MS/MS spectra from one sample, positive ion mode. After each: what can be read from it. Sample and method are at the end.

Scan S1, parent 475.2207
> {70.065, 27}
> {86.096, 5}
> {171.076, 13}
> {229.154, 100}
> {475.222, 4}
Composition C20H35N4O7S+; not identified further. Estimated probability 1.00. Eluted at 235 s.
Peaks:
m/z 70.065 C4H8N+
m/z 86.096 C5H12N+
m/z 171.076 C7H11N2O3+
m/z 229.154 C11H21N2O3+
m/z 475.222 C20H35N4O7S+ precursor

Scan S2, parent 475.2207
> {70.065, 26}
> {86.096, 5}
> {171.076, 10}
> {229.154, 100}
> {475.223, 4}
Composition C20H35N4O7S+; not identified further. Estimated probability 1.00. Eluted at 236 s.
Peaks:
m/z 70.065 C4H8N+
m/z 86.096 C5H12N+
m/z 171.076 C7H11N2O3+
m/z 229.154 C11H21N2O3+
m/z 475.223 C20H35N4O7S+ precursor

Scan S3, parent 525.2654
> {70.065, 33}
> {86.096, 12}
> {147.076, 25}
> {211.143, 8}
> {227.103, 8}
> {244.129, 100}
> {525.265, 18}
Composition C23H37N6O8+; not identified further. Likely class: Polypeptides. Estimated probability 0.94. Eluted at 237 s.
Peaks:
m/z 70.065 C4H8N+
m/z 86.096 C5H12N+
m/z 147.076 C5H11N2O3+
m/z 211.143 C11H19N2O2+
m/z 244.129 C10H18N3O4+
m/z 525.265 C23H37N6O8+ precursor

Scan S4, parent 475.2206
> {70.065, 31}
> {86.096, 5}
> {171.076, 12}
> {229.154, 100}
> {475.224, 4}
Ion C20H35N4O7S+, likely [M+H]+ of C20H34N4O7S; structure open. Estimated probability 0.99. Eluted at 238 s.
Peaks:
m/z 70.065 C4H8N+
m/z 86.096 C5H12N+
m/z 171.076 C7H11N2O3+
m/z 229.154 C11H21N2O3+
m/z 475.224 C20H35N4O7S+ precursor
Chance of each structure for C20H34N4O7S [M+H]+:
CCC(C)C(NC(=O)C1CCCN1C(=O)C(CCSC)NC(=O)C(N)CC(=O)O)C(=O)O (in silico) (8%)
CSCCC(NC(=O)C(N)CC(=O)O)C(=O)N1CCCC1C(=O)NC(CC(C)C)C(=O)O (in silico) (4%)
none of these (88%)

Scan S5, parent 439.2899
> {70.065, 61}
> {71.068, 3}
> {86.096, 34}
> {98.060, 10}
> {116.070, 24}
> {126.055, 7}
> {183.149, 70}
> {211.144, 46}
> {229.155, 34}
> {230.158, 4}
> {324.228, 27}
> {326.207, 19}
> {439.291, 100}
Ion C22H39N4O5+, likely [M+H]+ of C22H38N4O5; structure open. Likely class: Polypeptides. Estimated probability 0.98. Eluted at 238 s.
Peaks:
m/z 70.065 C4H8N+
m/z 86.096 C5H12N+
m/z 98.060 C5H8NO+
m/z 116.070 C5H10NO2+
m/z 126.055 C6H8NO2+
m/z 211.144 C11H19N2O2+
m/z 229.155 C11H21N2O3+
m/z 324.228 C17H30N3O3+
m/z 439.291 C22H39N4O5+ precursor
Chance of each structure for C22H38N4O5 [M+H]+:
CC(C)CC(N)C(=O)N1CCCC1C(=O)N1CCCC1C(=O)NC(CC(C)C)C(=O)O (4%)
CCC(C)C(NC(=O)C1CCCN1C(=O)C1CCCN1C(=O)C(N)CC(C)C)C(=O)O (in silico) (4%)
CCC(C)C(N)C(=O)N1CCCC1C(=O)N1CCCC1C(=O)NC(C(=O)O)C(C)CC (in silico) (3%)
CCC(C)C(N)C(=O)N1CCCC1C(=O)N1CCCC1C(=O)NC(CC(C)C)C(=O)O (in silico) (3%)
none of these (86%)

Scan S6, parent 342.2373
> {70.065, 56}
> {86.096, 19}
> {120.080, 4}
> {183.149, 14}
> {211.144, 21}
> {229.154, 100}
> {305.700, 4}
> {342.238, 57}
Ion C17H32N3O4+, likely [M+H]+ of C17H31N3O4; structure open. Estimated probability 0.77. Eluted at 238 s.
Peaks:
m/z 70.065 C4H8N+
m/z 86.096 C5H12N+
m/z 120.080 C8H10N+
m/z 211.144 C11H19N2O2+
m/z 229.154 C11H21N2O3+
m/z 342.238 C17H32N3O4+ precursor
Chance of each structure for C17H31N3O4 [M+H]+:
diprotin A, CCC(C)C(N)C(=O)N1CCCC1C(=O)NC(C(=O)O)C(C)CC (19%)
Leu-Pro-Ile, CCC(C)C(NC(=O)C1CCCN1C(=O)C(N)CC(C)C)C(=O)O (5%)
Ile-Pro-Leu, CCC(C)C(N)C(=O)N1CCCC1C(=O)NC(CC(C)C)C(=O)O (4%)
none of these (72%)

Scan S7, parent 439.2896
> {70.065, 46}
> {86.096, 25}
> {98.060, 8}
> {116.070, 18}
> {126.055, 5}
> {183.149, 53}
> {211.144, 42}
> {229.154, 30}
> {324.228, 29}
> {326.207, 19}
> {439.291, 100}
Ion C22H39N4O5+, likely [M+H]+ of C22H38N4O5; structure open. Likely class: Polypeptides. Estimated probability 0.98. Eluted at 240 s.
Peaks:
m/z 70.065 C4H8N+
m/z 86.096 C5H12N+
m/z 98.060 C5H8NO+
m/z 116.070 C5H10NO2+
m/z 126.055 C6H8NO2+
m/z 211.144 C11H19N2O2+
m/z 229.154 C11H21N2O3+
m/z 324.228 C17H30N3O3+
m/z 439.291 C22H39N4O5+ precursor
Chance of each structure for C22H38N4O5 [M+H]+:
CC(C)CC(N)C(=O)N1CCCC1C(=O)N1CCCC1C(=O)NC(CC(C)C)C(=O)O (4%)
CCC(C)C(NC(=O)C1CCCN1C(=O)C1CCCN1C(=O)C(N)CC(C)C)C(=O)O (in silico) (4%)
CCC(C)C(N)C(=O)N1CCCC1C(=O)N1CCCC1C(=O)NC(C(=O)O)C(C)CC (in silico) (3%)
CCC(C)C(N)C(=O)N1CCCC1C(=O)N1CCCC1C(=O)NC(CC(C)C)C(=O)O (in silico) (3%)
none of these (86%)

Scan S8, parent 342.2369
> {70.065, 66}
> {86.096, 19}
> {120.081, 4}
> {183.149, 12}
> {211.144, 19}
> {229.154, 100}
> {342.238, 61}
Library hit: diprotin A; C17H31N3O4; [M+H]+; CCC(C)C(N)C(=O)N1CCCC1C(=O)NC(C(=O)O)C(C)CC. Isomers are not excluded. Class: Organic acids and derivatives / Carboxylic acids and derivatives. Eluted at 240 s.
Peaks:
m/z 70.065 C4H8N+
m/z 86.096 C5H12N+
m/z 211.144 C11H19N2O2+
m/z 229.154 C11H21N2O3+
m/z 342.238 C17H32N3O4+ precursor

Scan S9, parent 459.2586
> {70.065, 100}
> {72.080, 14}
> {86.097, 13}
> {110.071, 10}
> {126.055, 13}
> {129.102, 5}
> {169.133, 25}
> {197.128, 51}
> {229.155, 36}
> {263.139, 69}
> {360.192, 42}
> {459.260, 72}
Ion C24H35N4O5+, likely [M+H]+ of C24H34N4O5; structure open. Likely class: Polypeptides. Estimated probability 0.96. Eluted at 240 s.
Peaks:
m/z 70.065 C4H8N+
m/z 72.080 C4H10N+
m/z 86.097 C5H12N+
m/z 110.071 C5H8N3+
m/z 126.055 C6H8NO2+
m/z 129.102 C6H13N2O+
m/z 169.133 C9H17N2O+
m/z 197.128 C10H17N2O2+
m/z 229.155 C11H21N2O3+
m/z 263.139 C14H19N2O3+
m/z 360.192 C19H26N3O4+
m/z 459.260 C24H35N4O5+ precursor
Chance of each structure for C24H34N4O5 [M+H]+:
CC(C)C(N)C(=O)N1CCCC1C(=O)N1CCCC1C(=O)NC(Cc1ccccc1)C(=O)O (in silico) (22%)
none of these (78%)

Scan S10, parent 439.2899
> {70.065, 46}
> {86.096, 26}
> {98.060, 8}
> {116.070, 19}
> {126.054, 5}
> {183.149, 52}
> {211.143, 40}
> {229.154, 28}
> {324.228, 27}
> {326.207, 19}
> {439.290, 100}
Ion C22H39N4O5+, likely [M+H]+ of C22H38N4O5; structure open. Likely class: Polypeptides. Estimated probability 0.98. Eluted at 241 s.
Peaks:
m/z 70.065 C4H8N+
m/z 86.096 C5H12N+
m/z 98.060 C5H8NO+
m/z 116.070 C5H10NO2+
m/z 126.054 C6H8NO2+
m/z 211.143 C11H19N2O2+
m/z 229.154 C11H21N2O3+
m/z 324.228 C17H30N3O3+
m/z 326.207 C16H28N3O4+
m/z 439.290 C22H39N4O5+ precursor
Chance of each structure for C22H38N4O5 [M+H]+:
CC(C)CC(N)C(=O)N1CCCC1C(=O)N1CCCC1C(=O)NC(CC(C)C)C(=O)O (4%)
CCC(C)C(NC(=O)C1CCCN1C(=O)C1CCCN1C(=O)C(N)CC(C)C)C(=O)O (in silico) (4%)
CCC(C)C(N)C(=O)N1CCCC1C(=O)N1CCCC1C(=O)NC(C(=O)O)C(C)CC (in silico) (3%)
CCC(C)C(N)C(=O)N1CCCC1C(=O)N1CCCC1C(=O)NC(CC(C)C)C(=O)O (in silico) (3%)
none of these (86%)

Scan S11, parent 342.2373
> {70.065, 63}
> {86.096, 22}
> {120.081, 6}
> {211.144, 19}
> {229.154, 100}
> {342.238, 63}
[M+H]+ of C17H31N3O4: diprotin A, CCC(C)C(N)C(=O)N1CCCC1C(=O)NC(C(=O)O)C(C)CC, or an isomer much like it. Likely class: Carboxylic acids and derivatives. Estimated probability 0.98. Eluted at 241 s.
Peaks:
m/z 70.065 C4H8N+
m/z 86.096 C5H12N+
m/z 120.081 C8H10N+
m/z 211.144 C11H19N2O2+
m/z 229.154 C11H21N2O3+
m/z 342.238 C17H32N3O4+ precursor
Chance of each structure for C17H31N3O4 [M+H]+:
diprotin A, CCC(C)C(N)C(=O)N1CCCC1C(=O)NC(C(=O)O)C(C)CC (15%)
Leu-Pro-Ile, CCC(C)C(NC(=O)C1CCCN1C(=O)C(N)CC(C)C)C(=O)O (4%)
Ile-Pro-Leu, CCC(C)C(N)C(=O)N1CCCC1C(=O)NC(CC(C)C)C(=O)O (4%)
none of these (77%)

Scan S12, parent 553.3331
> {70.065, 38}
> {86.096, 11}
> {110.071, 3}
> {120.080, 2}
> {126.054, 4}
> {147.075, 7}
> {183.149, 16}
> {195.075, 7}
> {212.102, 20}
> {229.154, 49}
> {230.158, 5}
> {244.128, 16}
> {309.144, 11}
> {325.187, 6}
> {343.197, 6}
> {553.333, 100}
Ion C26H45N6O7+, likely [M+H]+ of C26H44N6O7; structure open. Likely class: Polypeptides. Estimated probability 0.97. Eluted at 246 s.
Peaks:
m/z 70.065 C4H8N+
m/z 86.096 C5H12N+
m/z 110.071 C5H8N3+
m/z 120.080 C8H10N+
m/z 126.054 C6H8NO2+
m/z 147.075 C5H11N2O3+
m/z 195.075 C9H11N2O3+
m/z 212.102 C9H14N3O3+
m/z 229.154 C11H21N2O3+
m/z 244.128 C10H18N3O4+
m/z 309.144 C15H21N2O5+
m/z 325.187 C15H25N4O4+
m/z 553.333 C26H45N6O7+ precursor

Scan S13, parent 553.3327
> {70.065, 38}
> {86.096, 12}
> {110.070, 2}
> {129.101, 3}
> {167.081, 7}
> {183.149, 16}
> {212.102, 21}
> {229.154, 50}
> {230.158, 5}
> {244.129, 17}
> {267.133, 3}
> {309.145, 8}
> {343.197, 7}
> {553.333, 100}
Ion C26H45N6O7+, likely [M+H]+ of C26H44N6O7; structure open. Likely class: Polypeptides. Estimated probability 0.97. Eluted at 247 s.
Peaks:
m/z 70.065 C4H8N+
m/z 86.096 C5H12N+
m/z 110.070 C5H8N3+
m/z 129.101 C6H13N2O+
m/z 167.081 C8H11N2O2+
m/z 212.102 C9H14N3O3+
m/z 229.154 C11H21N2O3+
m/z 244.129 C10H18N3O4+
m/z 309.145 C15H21N2O5+
m/z 553.333 C26H45N6O7+ precursor

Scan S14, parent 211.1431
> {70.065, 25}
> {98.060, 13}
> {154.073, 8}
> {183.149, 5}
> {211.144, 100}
Composition C11H19N2O2+; not identified further. Likely class: Carboxylic acids and derivatives. May be an in-source fragment. Estimated probability 1.00. Eluted at 248 s.
Peaks:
m/z 70.065 C4H8N+
m/z 98.060 C5H8NO+
m/z 211.144 C11H19N2O2+ precursor

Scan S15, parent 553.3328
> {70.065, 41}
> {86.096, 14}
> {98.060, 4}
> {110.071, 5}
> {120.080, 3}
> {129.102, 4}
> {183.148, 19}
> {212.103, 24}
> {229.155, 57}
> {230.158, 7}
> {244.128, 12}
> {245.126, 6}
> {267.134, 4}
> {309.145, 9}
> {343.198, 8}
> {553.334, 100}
Ion C26H45N6O7+, likely [M+H]+ of C26H44N6O7; structure open. Likely class: Polypeptides. Estimated probability 0.96. Eluted at 249 s.
Peaks:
m/z 70.065 C4H8N+
m/z 86.096 C5H12N+
m/z 98.060 C5H8NO+
m/z 110.071 C5H8N3+
m/z 120.080 C8H10N+
m/z 129.102 C6H13N2O+
m/z 212.103 C9H14N3O3+
m/z 229.155 C11H21N2O3+
m/z 244.128 C10H18N3O4+
m/z 309.145 C15H21N2O5+
m/z 553.334 C26H45N6O7+ precursor

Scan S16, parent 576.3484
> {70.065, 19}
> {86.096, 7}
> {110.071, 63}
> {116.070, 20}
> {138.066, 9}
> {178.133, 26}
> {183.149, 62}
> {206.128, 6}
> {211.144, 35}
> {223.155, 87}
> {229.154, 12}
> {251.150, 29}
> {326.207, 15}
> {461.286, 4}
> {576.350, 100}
Ion C28H46N7O6+, likely [M+H]+ of C28H45N7O6; structure open. Likely class: Polypeptides. Estimated probability 1.00. Eluted at 249 s.
Peaks:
m/z 70.065 C4H8N+
m/z 86.096 C5H12N+
m/z 110.071 C5H8N3+
m/z 116.070 C5H10NO2+
m/z 138.066 C6H8N3O+
m/z 178.133 C10H16N3+
m/z 206.128 C11H16N3O+
m/z 211.144 C11H19N2O2+
m/z 229.154 C11H21N2O3+
m/z 576.350 C28H46N7O6+ precursor
Chance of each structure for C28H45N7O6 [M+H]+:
CC(C)CC(NC(=O)C1CCCN1C(=O)C(CC(C)C)NC(=O)C(N)Cc1cnc[nH]1)C(=O)N1CCCC1C(=O)O (30%)
CC(C)CC(N)C(=O)NC(Cc1cnc[nH]1)C(=O)N1CCCC1C(=O)NC(CC(C)C)C(=O)N1CCCC1C(=O)O (in silico) (4%)
none of these (66%)

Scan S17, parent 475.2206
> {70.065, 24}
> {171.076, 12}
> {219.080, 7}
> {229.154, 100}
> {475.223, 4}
Composition C20H35N4O7S+; not identified further. Estimated probability 1.00. Eluted at 250 s.
Peaks:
m/z 70.065 C4H8N+
m/z 171.076 C7H11N2O3+
m/z 229.154 C11H21N2O3+
m/z 475.223 C20H35N4O7S+ precursor

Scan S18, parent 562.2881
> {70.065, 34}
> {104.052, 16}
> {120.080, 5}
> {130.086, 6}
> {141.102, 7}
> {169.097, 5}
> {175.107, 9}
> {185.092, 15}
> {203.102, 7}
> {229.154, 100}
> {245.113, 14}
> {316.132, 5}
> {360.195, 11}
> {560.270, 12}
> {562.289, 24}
Ion C24H44N5O8S+, likely [M+H]+ of C24H43N5O8S; structure open. Estimated probability 0.93. Eluted at 250 s.
Peaks:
m/z 70.065 C4H8N+
m/z 104.052 C4H10NS+
m/z 120.080 C8H10N+
m/z 130.086 C6H12NO2+
m/z 141.102 C7H13N2O+
m/z 169.097 C8H13N2O2+
m/z 175.107 C7H15N2O3+
m/z 185.092 C8H13N2O3+
m/z 203.102 C8H15N2O4+
m/z 229.154 C11H21N2O3+
m/z 316.132 C13H22N3O4S+
m/z 562.289 C24H44N5O8S+ precursor
Chance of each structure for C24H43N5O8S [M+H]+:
CSCCC(NC(=O)C(NC(=O)C(N)C(C)O)C(C)O)C(=O)N1CCCC1C(=O)NC(CC(C)C)C(=O)O (in silico) (7%)
CCC(C)C(NC(=O)C1CCCN1C(=O)C(CCSC)NC(=O)C(NC(=O)C(N)C(C)O)C(C)O)C(=O)O (in silico) (5%)
none of these (88%)

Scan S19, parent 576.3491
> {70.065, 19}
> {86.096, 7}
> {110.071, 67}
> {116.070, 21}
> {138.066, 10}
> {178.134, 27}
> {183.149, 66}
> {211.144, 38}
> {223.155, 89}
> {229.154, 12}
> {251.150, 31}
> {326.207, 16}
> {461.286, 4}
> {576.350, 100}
Ion C28H46N7O6+, likely [M+H]+ of C28H45N7O6; structure open. Likely class: Polypeptides. Estimated probability 1.00. Eluted at 251 s.
Peaks:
m/z 70.065 C4H8N+
m/z 86.096 C5H12N+
m/z 110.071 C5H8N3+
m/z 116.070 C5H10NO2+
m/z 138.066 C6H8N3O+
m/z 178.134 C10H16N3+
m/z 211.144 C11H19N2O2+
m/z 229.154 C11H21N2O3+
m/z 576.350 C28H46N7O6+ precursor
Chance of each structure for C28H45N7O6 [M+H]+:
CC(C)CC(NC(=O)C1CCCN1C(=O)C(CC(C)C)NC(=O)C(N)Cc1cnc[nH]1)C(=O)N1CCCC1C(=O)O (30%)
CC(C)CC(N)C(=O)NC(Cc1cnc[nH]1)C(=O)N1CCCC1C(=O)NC(CC(C)C)C(=O)N1CCCC1C(=O)O (in silico) (4%)
none of these (66%)

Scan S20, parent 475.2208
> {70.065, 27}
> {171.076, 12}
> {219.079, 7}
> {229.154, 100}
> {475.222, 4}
Composition C20H35N4O7S+; not identified further. Estimated probability 1.00. Eluted at 251 s.
Peaks:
m/z 70.065 C4H8N+
m/z 171.076 C7H11N2O3+
m/z 229.154 C11H21N2O3+
m/z 475.222 C20H35N4O7S+ precursor

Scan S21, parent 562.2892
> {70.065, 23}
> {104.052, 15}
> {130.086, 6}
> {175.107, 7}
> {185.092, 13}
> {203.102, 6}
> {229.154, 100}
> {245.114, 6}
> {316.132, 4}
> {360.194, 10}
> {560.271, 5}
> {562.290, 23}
Ion C24H44N5O8S+, likely [M+H]+ of C24H43N5O8S; structure open. Estimated probability 0.94. Eluted at 252 s.
Peaks:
m/z 70.065 C4H8N+
m/z 104.052 C4H10NS+
m/z 130.086 C6H12NO2+
m/z 175.107 C7H15N2O3+
m/z 185.092 C8H13N2O3+
m/z 203.102 C8H15N2O4+
m/z 229.154 C11H21N2O3+
m/z 316.132 C13H22N3O4S+
m/z 562.290 C24H44N5O8S+ precursor
Chance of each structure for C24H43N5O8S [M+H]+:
CSCCC(NC(=O)C(NC(=O)C(N)C(C)O)C(C)O)C(=O)N1CCCC1C(=O)NC(CC(C)C)C(=O)O (in silico) (7%)
CCC(C)C(NC(=O)C1CCCN1C(=O)C(CCSC)NC(=O)C(NC(=O)C(N)C(C)O)C(C)O)C(=O)O (in silico) (5%)
none of these (88%)

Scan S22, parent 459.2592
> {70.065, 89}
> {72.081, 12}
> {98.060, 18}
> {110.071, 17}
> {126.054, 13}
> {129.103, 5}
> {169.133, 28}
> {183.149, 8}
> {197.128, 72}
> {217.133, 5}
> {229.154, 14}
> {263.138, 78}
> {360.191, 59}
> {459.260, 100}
Ion C24H35N4O5+, likely [M+H]+ of C24H34N4O5; structure open. Likely class: Polypeptides. Estimated probability 0.98. Eluted at 252 s.
Peaks:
m/z 70.065 C4H8N+
m/z 72.081 C4H10N+
m/z 98.060 C5H8NO+
m/z 110.071 C5H8N3+
m/z 126.054 C6H8NO2+
m/z 129.103 C6H13N2O+
m/z 169.133 C9H17N2O+
m/z 197.128 C10H17N2O2+
m/z 217.133 C13H17N2O+
m/z 229.154 C11H21N2O3+
m/z 263.138 C14H19N2O3+
m/z 360.191 C19H26N3O4+
m/z 459.260 C24H35N4O5+ precursor
Chance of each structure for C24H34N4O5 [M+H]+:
CC(C)C(N)C(=O)N1CCCC1C(=O)N1CCCC1C(=O)NC(Cc1ccccc1)C(=O)O (in silico) (22%)
none of these (78%)

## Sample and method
Sample origin: Burkholderia multivorans
MS platform: impact II
Preparation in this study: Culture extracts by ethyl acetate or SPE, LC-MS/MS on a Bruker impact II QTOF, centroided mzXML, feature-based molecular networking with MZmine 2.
Medium: LB
Treatment: untreated control
Strain: CF1
Extract: solid-phase extraction
Time: 24 h
Title: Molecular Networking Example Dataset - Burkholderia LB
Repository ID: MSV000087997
